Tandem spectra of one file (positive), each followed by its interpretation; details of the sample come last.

{"spectrum": 1, "parentMz": 292.0635, "chargeState": "1+", "ms2": {"128.061": 5,"129.069": [14, "C10H9+"],"158.975": [100, "C7H5Cl2+"],"159.979": 7,"160.973": 57,"161.976": 4,"205.099": 2,"275.037": 3}}
Annotation: Ion formula C16H16Cl2N+; adduct and structure open. Class: Tetralins. Confidence 1.00. RT = 3.6 min

{"spectrum": 2, "parentMz": 429.1888, "chargeState": "1+", "ms2": {"105.068": 11,"106.072": 3,"123.081": 4,"130.064": 3,"133.064": [100, "C9H9O+"],"134.069": 15,"135.076": 3,"136.076": 4,"138.022": 4,"140.997": 6,"151.076": 8,"152.075": 4,"209.053": 3,"313.206": 5,"358.143": 3,"361.332": 4,"394.167": 4,"395.000": 4}}
Annotation: Ion formula C24H29O7+; adduct and structure open. Confidence 0.94. RT = 3.8 min

{"spectrum": 3, "parentMz": 500.2745, "chargeState": "1+", "ms2": {"95.085": [16, "C7H11+"],"105.070": [20, "C8H9+"],"107.085": [17, "C8H11+"],"117.070": [12, "C9H9+"],"119.085": [20, "C9H11+"],"129.055": [15, "C6H9O3+"],"131.086": 22,"145.101": [12, "C11H13+"],"159.117": [14, "C12H15+"],"173.130": 21,"201.161": 17,"233.156": 17,"251.157": 15,"328.257": 20,"359.257": [100, "C23H35O3+"],"360.259": 25,"361.279": 21,"451.161": 16}}
Annotation: Ion formula C25H43NO7P+; adduct and structure open. Class: Glycerophospholipids. Confidence 0.98. RT = 5.1 min

{"spectrum": 4, "parentMz": 528.3062, "chargeState": "1+", "ms2": {"91.053": [5, "C7H7+"],"93.068": [7, "C7H9+"],"105.070": [10, "C8H9+"],"107.085": [7, "C8H11+"],"119.085": [8, "C9H11+"],"131.086": 7,"133.099": 7,"147.116": [10, "C11H15+"],"149.132": [5, "C11H17+"],"171.115": [5, "C13H15+"],"184.074": 5,"339.289": [6, "C21H39O3+"],"340.290": 13,"341.295": 6,"356.295": [6, "C24H38NO+"],"387.288": [100, "C25H39O3+"],"388.291": 30,"389.292": 6}}
Annotation: Ion formula C27H47NO7P+; adduct and structure open. Class: Glycerophospholipids. Confidence 0.91. RT = 5.8 min

{"spectrum": 5, "parentMz": 572.3663, "chargeState": "1+", "ms2": {"104.107": [18, "C5H14NO+"],"105.109": 5,"146.981": [17, "C2H5NaO4P+"],"184.072": 6,"219.133": 3,"291.224": 4,"367.320": [14, "C23H43O3+"],"368.324": 6,"389.295": 4,"449.227": 4,"461.254": 4,"469.267": [10, "C23H43NaO6P+"],"506.351": 4,"513.292": [100, "C25H47NaO7P+"],"514.296": 31,"515.301": 8,"517.302": 4,"572.365": [26, "C28H56NNaO7P+ (precursor)"]}}
Annotation: Ion C28H56NNaO7P+, likely [M+Na]+ of C28H56NO7P; structure open. Class: Glycerophospholipids. Confidence 0.94. RT = 7.0 min

{"spectrum": 6, "parentMz": 536.3690, "chargeState": "1+", "ms2": {"98.987": 16,"125.001": 24,"171.075": 9,"184.072": 16,"193.199": 10,"277.987": 10,"321.317": 17,"339.284": 9,"364.354": [27, "C24H46NO+"],"366.340": 10,"377.334": 10,"395.348": [100, "C25H47O3+"],"396.351": 18,"397.364": [12, "C25H49O3+"],"504.367": 10,"506.363": 15,"507.367": 14,"533.383": 10}}
Annotation: Best ion formula, uncertain: C27H55NO7P+. Class: Glycerophospholipids. Confidence 0.89. RT = 7.8 min

{"spectrum": 7, "parentMz": 520.3730, "chargeState": "1+", "ms2": {"104.106": [12, "C5H14NO+"],"121.106": 9,"146.977": 8,"155.007": 21,"184.072": 56,"240.951": 9,"319.202": [9, "C16H32O4P+"],"348.360": [100, "C24H46N+"],"349.362": 38,"350.367": 13,"366.372": [39, "C24H48NO+"],"367.368": 13,"383.352": [29, "C24H47O3+"],"446.339": [10, "C24H49NO4P+"],"502.365": [15, "C27H53NO5P+"],"503.371": 14,"506.352": 16,"520.371": [20, "C27H55NO6P+ (precursor)"]}}
Annotation: Ion formula C27H55NO6P+; adduct and structure open. Class: Glycerophospholipids. Confidence 0.93. RT = 8.1 min

{"spectrum": 8, "parentMz": 700.4450, "chargeState": "1+", "ms2": {"107.088": 7,"109.098": 7,"146.979": [13, "C3HNO6+•"],"147.005": 7,"184.071": 30,"279.264": [8, "C17H36NaO+"],"313.269": 18,"339.287": 41,"340.293": 13,"495.398": [11, "C28H56NaO5+"],"517.379": [100, "C32H54O3P+"],"518.384": 39,"519.382": 8,"533.277": 7,"641.372": [65, "C32H59NaO9P+"],"642.371": [27, "C31H58NNaO9P+"],"643.378": 9,"700.443": [25, "C35H68NNaO9P+ (precursor)"]}}
Annotation: Ion C35H68NNaO9P+, likely [M+Na]+ of C35H68NO9P; structure open. Class: Glycerophospholipids. Confidence 0.90. RT = 8.4 min

{"spectrum": 9, "parentMz": 828.5650, "chargeState": "1+", "ms2": {"125.000": 3,"133.102": 4,"146.984": [74, "C4H4O4P+"],"184.076": 100,"185.079": 4,"263.241": 5,"337.278": 6,"465.252": 4,"489.245": 7,"623.513": 16,"624.514": 10,"645.495": 95,"646.499": 36,"647.502": 8,"769.490": 49,"770.493": 24,"771.496": 7,"828.564": [70, "C43H84NNaO10P+ (precursor)"]}}
Annotation: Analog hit: PC 34:1 | [M+Na]+ | delta +46.0055 | +CH2O2. Formula C43H84NO10P, [M+Na]+. The scaffold is a hypothesis. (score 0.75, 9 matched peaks). RT = 11.7 min

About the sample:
Organism: Homo sapiens
Acquired on: maXis
Method: organic extract, maXis
Material: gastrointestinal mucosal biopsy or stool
Title: Human dataset
Tags: Human, Gastrointestinal tract
Accession: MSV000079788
